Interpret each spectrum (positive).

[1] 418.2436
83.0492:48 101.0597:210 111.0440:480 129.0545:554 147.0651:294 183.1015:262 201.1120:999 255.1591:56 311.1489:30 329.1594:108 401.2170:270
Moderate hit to (AA-BD)2 cylic, C1CCC(=O)OCCCCOC(=O)CCCCC(=O)OCCCCOC(=O)C1; C20H32O8 as [M+NH4]+. The formula is firmer than the structure. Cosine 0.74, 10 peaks. RT 6.3 min.
Peaks:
- 83.0492: C5H7O+
- 101.0597: C5H9O2+
- 111.0440: C6H7O2+
- 147.0651: C6H11O4+
- 183.1015: C10H15O3+
- 201.1120: C10H17O4+
- 255.1591: C14H23O4+
- 401.2170: C20H33O8+ (NH3 lost)

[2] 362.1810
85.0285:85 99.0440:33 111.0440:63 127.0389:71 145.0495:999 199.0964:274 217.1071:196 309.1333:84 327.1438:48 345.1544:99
Likely formula C16H24O8 ([M+NH4]+, ion C16H28NO8+). (p = 0.99). RT 6.4 min.
Peaks:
- 85.0285: C4H5O2+
- 111.0440: C6H7O2+
- 127.0389: C6H7O3+
- 145.0495: C6H9O4+
- 199.0964: C10H15O4+
- 217.1071: C10H17O5+
- 309.1333: C16H21O6+ (2 H2O + NH3 lost)
- 327.1438: C16H23O7+ (H2O + NH3 lost)
- 345.1544: C16H25O8+ (NH3 lost)

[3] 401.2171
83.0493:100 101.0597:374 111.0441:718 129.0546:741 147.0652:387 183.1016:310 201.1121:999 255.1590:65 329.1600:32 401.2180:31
Ion formula C20H33O8+; adduct and structure open. (p = 1.00). RT 6.4 min.
Peaks:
- 83.0493: C5H7O+
- 101.0597: C5H9O2+
- 111.0441: C6H7O2+
- 147.0652: C6H11O4+
- 183.1016: C10H15O3+
- 201.1121: C10H17O4+
- 255.1590: C14H23O4+
- 401.2180: C20H33O8+ precursor

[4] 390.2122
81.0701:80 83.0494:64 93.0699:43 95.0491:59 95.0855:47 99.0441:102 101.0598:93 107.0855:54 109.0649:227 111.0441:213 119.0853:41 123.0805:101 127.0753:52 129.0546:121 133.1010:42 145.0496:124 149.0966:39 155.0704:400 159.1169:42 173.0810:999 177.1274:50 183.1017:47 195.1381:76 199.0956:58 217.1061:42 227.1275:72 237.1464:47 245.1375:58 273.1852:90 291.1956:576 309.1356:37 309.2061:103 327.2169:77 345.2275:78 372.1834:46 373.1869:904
Likely formula C18H28O8 ([M+NH4]+, ion C18H32NO8+). (p = 0.83). RT 6.4 min.
Peaks:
- 81.0701: C6H9+
- 83.0494: C5H7O+
- 93.0699: C7H9+
- 95.0491: C6H7O+
- 95.0855: C7H11+
- 99.0441: C5H7O2+
- 101.0598: C5H9O2+
- 107.0855: C8H11+
- 109.0649: C7H9O+
- 111.0441: C6H7O2+
- 119.0853: C9H11+
- 123.0805: C8H11O+
- 127.0753: C7H11O2+
- 133.1010: C10H13+
- 145.0496: C6H9O4+
- 155.0704: C8H11O3+
- 159.1169: C12H15+
- 173.0810: C8H13O4+
- 177.1274: C12H17O+
- 183.1017: C10H15O3+
- 195.1381: C12H19O2+
- 227.1275: C12H19O4+
- 373.1869: C18H29O8+ (NH3 lost)

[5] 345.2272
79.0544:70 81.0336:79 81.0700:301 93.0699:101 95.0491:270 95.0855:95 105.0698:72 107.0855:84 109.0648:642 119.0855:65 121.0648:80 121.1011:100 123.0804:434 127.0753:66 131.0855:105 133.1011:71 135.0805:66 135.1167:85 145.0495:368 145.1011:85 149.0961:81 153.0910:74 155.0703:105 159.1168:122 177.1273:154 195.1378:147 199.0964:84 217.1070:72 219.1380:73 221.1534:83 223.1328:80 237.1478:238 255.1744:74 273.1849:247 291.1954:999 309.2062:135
Likely formula C18H32O6 ([M+H]+, ion C18H33O6+). (p = 0.96). RT 6.4 min.
Peaks:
- 79.0544: C6H7+
- 81.0336: C5H5O+
- 81.0700: C6H9+
- 93.0699: C7H9+
- 95.0491: C6H7O+
- 95.0855: C7H11+
- 105.0698: C8H9+
- 107.0855: C8H11+
- 109.0648: C7H9O+
- 119.0855: C9H11+
- 121.0648: C8H9O+
- 121.1011: C9H13+
- 123.0804: C8H11O+
- 127.0753: C7H11O2+
- 131.0855: C10H11+
- 133.1011: C10H13+
- 135.0805: C9H11O+
- 135.1167: C10H15+
- 145.0495: C6H9O4+
- 145.1011: C11H13+
- 149.0961: C10H13O+
- 153.0910: C9H13O2+
- 155.0703: C8H11O3+
- 159.1168: C12H15+
- 177.1273: C12H17O+
- 195.1378: C12H19O2+
- 199.0964: C10H15O4+
- 217.1070: C10H17O5+
- 255.1744: C18H23O+ (H10O5 lost)
- 273.1849: C18H25O2+ (H8O4 lost)
- 291.1954: C18H27O3+ (3 H2O lost)
- 309.2062: C18H29O4+ (2 H2O lost)
Structure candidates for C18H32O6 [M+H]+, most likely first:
- 0.08 delta14-9-PhytoF, CCC(O)C=CC(O)C1CC(O)C(CCCCCCCC(=O)O)O1
- 0.05 FA 18:2+4O, CCC(O)C1CC(O)C(C=CC(O)CCCCCCCC(=O)O)O1
- 0.04 delta14-10-PhytoF, CCC(O)C=CC1OC(C(O)CCCCCCCC(=O)O)CC1O
- 0.83 something else

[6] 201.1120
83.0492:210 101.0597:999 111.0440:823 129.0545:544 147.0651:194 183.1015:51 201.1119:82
Ion formula C10H17O4+; adduct and structure open. May be an in-source fragment. (p = 1.00). RT 6.4 min.
Peaks:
- 83.0492: C5H7O+
- 101.0597: C5H9O2+
- 111.0440: C6H7O2+ (C4H10O2 lost)
- 147.0651: C6H11O4+ (C4H6 lost)
- 183.1015: C10H15O3+ (H2O lost)
- 201.1119: C10H17O4+ precursor

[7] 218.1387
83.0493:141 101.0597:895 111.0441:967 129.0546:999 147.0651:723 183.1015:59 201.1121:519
Ion formula C10H20NO4+; adduct and structure open. (p = 1.00). RT 6.4 min.
Peaks:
- 83.0493: C5H7O+
- 101.0597: C5H9O2+
- 111.0441: C6H7O2+
- 147.0651: C6H11O4+ (C4H9N lost)
- 183.1015: C10H15O3+ (H2O + NH3 lost)
- 201.1121: C10H17O4+ (NH3 lost)

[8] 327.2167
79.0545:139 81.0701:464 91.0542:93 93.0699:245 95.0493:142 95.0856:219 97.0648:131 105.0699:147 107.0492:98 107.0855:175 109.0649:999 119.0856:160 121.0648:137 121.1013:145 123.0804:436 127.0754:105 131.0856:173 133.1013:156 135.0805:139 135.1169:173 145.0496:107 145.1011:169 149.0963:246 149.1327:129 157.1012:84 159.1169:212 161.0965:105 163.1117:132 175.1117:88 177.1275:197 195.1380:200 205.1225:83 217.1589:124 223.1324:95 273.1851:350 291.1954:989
Ion formula C18H31O5+; adduct and structure open. (p = 0.98). RT 6.4 min.
Peaks:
- 79.0545: C6H7+
- 81.0701: C6H9+
- 91.0542: C7H7+
- 93.0699: C7H9+
- 95.0493: C6H7O+
- 95.0856: C7H11+
- 97.0648: C6H9O+
- 105.0699: C8H9+
- 107.0492: C7H7O+
- 107.0855: C8H11+
- 109.0649: C7H9O+
- 119.0856: C9H11+
- 121.0648: C8H9O+
- 121.1013: C9H13+
- 123.0804: C8H11O+
- 127.0754: C7H11O2+
- 131.0856: C10H11+
- 133.1013: C10H13+
- 135.0805: C9H11O+
- 135.1169: C10H15+
- 145.0496: C6H9O4+
- 145.1011: C11H13+
- 149.0963: C10H13O+
- 149.1327: C11H17+
- 157.1012: C12H13+
- 159.1169: C12H15+
- 161.0965: C11H13O+
- 163.1117: C11H15O+
- 175.1117: C12H15O+
- 177.1275: C12H17O+
- 195.1380: C12H19O2+
- 217.1589: C15H21O+
- 223.1324: C13H19O3+
- 273.1851: C18H25O2+ (3 H2O lost)
- 291.1954: C18H27O3+ (2 H2O lost)

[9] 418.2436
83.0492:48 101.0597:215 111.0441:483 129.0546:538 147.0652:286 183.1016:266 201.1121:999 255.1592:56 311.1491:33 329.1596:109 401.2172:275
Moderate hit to (AA-BD)2 cylic, O=C1CCCCC(=O)OCCCCOC(=O)CCCCC(=O)OCCCCO1; C20H32O8 as [M+NH4]+. The formula is firmer than the structure. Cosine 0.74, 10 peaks. RT 6.4 min.
Peaks:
- 83.0492: C5H7O+
- 101.0597: C5H9O2+
- 111.0441: C6H7O2+
- 147.0652: C6H11O4+
- 183.1016: C10H15O3+
- 201.1121: C10H17O4+
- 255.1592: C14H23O4+
- 401.2172: C20H33O8+ (NH3 lost)

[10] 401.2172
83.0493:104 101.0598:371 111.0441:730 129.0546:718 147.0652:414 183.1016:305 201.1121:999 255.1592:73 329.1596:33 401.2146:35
Ion formula C20H33O8+; adduct and structure open. (p = 1.00). RT 6.5 min.
Peaks:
- 83.0493: C5H7O+
- 101.0598: C5H9O2+
- 111.0441: C6H7O2+
- 147.0652: C6H11O4+
- 183.1016: C10H15O3+
- 201.1121: C10H17O4+
- 255.1592: C14H23O4+
- 401.2146: C20H33O8+ precursor

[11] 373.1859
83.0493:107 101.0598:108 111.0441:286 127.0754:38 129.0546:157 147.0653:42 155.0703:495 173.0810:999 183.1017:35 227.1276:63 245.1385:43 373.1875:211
Ion formula C18H29O8+; adduct and structure open. (p = 0.92). RT 6.5 min.
Peaks:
- 83.0493: C5H7O+
- 101.0598: C5H9O2+
- 111.0441: C6H7O2+
- 147.0653: C6H11O4+
- 155.0703: C8H11O3+
- 173.0810: C8H13O4+
- 227.1276: C12H19O4+
- 245.1385: C12H21O5+
- 373.1875: C18H29O8+ precursor

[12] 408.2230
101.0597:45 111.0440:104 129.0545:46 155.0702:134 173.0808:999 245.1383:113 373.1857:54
Likely formula C18H30O9 ([M+NH4]+, ion C18H34NO9+). (p = 1.00). RT 6.5 min.
Peaks:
- 101.0597: C5H9O2+
- 111.0440: C6H7O2+
- 155.0702: C8H11O3+
- 173.0808: C8H13O4+
- 245.1383: C12H21O5+
- 373.1857: C18H29O8+ (H2O + NH3 lost)

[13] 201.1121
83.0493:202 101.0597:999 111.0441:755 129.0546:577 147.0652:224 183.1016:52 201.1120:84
Ion formula C10H17O4+; adduct and structure open. May be an in-source fragment. (p = 1.00). RT 6.5 min.
Peaks:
- 83.0493: C5H7O+
- 101.0597: C5H9O2+
- 111.0441: C6H7O2+ (C4H10O2 lost)
- 147.0652: C6H11O4+ (C4H6 lost)
- 183.1016: C10H15O3+ (H2O lost)
- 201.1120: C10H17O4+ precursor

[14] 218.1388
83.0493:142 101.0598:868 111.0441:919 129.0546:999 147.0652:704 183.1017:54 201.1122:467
Ion formula C10H20NO4+; adduct and structure open. (p = 1.00). RT 6.5 min.
Peaks:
- 83.0493: C5H7O+
- 101.0598: C5H9O2+
- 111.0441: C6H7O2+
- 147.0652: C6H11O4+ (C4H9N lost)
- 183.1017: C10H15O3+ (H2O + NH3 lost)
- 201.1122: C10H17O4+ (NH3 lost)

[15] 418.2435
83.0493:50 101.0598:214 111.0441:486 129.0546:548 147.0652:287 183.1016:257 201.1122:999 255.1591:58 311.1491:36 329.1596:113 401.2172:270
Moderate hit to (AA-BD)2 cylic, C1CCCC(=O)OCCCCOC(=O)CCCCC(=O)OCCCCOC1=O; C20H32O8 as [M+NH4]+. The formula is firmer than the structure. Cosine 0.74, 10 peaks. RT 6.5 min.
Peaks:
- 83.0493: C5H7O+
- 101.0598: C5H9O2+
- 111.0441: C6H7O2+
- 147.0652: C6H11O4+
- 183.1016: C10H15O3+
- 201.1122: C10H17O4+
- 255.1591: C14H23O4+
- 401.2172: C20H33O8+ (NH3 lost)

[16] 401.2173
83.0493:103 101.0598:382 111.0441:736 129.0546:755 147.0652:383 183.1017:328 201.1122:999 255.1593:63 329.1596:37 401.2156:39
Ion formula C20H33O8+; adduct and structure open. (p = 1.00). RT 6.6 min.
Peaks:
- 83.0493: C5H7O+
- 101.0598: C5H9O2+
- 111.0441: C6H7O2+
- 147.0652: C6H11O4+
- 183.1017: C10H15O3+
- 201.1122: C10H17O4+
- 255.1593: C14H23O4+
- 401.2156: C20H33O8+ precursor

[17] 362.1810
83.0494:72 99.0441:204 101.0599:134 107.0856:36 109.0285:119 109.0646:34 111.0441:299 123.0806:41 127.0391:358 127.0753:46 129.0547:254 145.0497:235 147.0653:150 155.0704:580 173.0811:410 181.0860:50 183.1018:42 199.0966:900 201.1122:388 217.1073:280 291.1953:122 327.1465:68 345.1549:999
Likely formula C16H24O8 ([M+NH4]+, ion C16H28NO8+). (p = 0.97). RT 6.6 min.
Peaks:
- 83.0494: C5H7O+
- 99.0441: C5H7O2+
- 101.0599: C5H9O2+
- 109.0285: C6H5O2+
- 111.0441: C6H7O2+
- 123.0806: C8H11O+
- 127.0391: C6H7O3+
- 127.0753: C7H11O2+
- 145.0497: C6H9O4+
- 147.0653: C6H11O4+
- 155.0704: C8H11O3+
- 173.0811: C8H13O4+
- 181.0860: C10H13O3+
- 183.1018: C10H15O3+
- 199.0966: C10H15O4+
- 201.1122: C10H17O4+
- 217.1073: C10H17O5+
- 345.1549: C16H25O8+ (NH3 lost)

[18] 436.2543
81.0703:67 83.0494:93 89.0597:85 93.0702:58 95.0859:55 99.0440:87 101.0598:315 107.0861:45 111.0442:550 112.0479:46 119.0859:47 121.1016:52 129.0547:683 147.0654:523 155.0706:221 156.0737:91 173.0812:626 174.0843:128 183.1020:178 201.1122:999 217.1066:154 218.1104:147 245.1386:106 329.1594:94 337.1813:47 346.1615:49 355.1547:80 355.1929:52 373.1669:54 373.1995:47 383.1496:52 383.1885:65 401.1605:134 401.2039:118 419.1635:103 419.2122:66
Likely formula C20H34O9 ([M+NH4]+, ion C20H38NO9+). (p = 0.94). RT 6.6 min.
Peaks:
- 81.0703: C6H9+
- 83.0494: C5H7O+
- 89.0597: C4H9O2+
- 93.0702: C7H9+
- 95.0859: C7H11+
- 99.0440: C5H7O2+
- 101.0598: C5H9O2+
- 107.0861: C8H11+
- 111.0442: C6H7O2+
- 119.0859: C9H11+
- 121.1016: C9H13+
- 147.0654: C6H11O4+
- 155.0706: C8H11O3+
- 173.0812: C8H13O4+
- 183.1020: C10H15O3+
- 201.1122: C10H17O4+
- 217.1066: C10H17O5+
- 245.1386: C12H21O5+

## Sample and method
Source given for the study: environmental samples
MS platform: Q Exactive
Study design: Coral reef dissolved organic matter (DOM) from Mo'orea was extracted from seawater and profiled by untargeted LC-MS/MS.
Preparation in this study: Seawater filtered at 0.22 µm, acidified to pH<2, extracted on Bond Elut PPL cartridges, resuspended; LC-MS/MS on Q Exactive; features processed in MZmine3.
Method: Q Exactive LC-MS/MS, PPL extract
Setting: coral reef, Mo'orea
Material: seawater DOM (PPL extract)
Dataset: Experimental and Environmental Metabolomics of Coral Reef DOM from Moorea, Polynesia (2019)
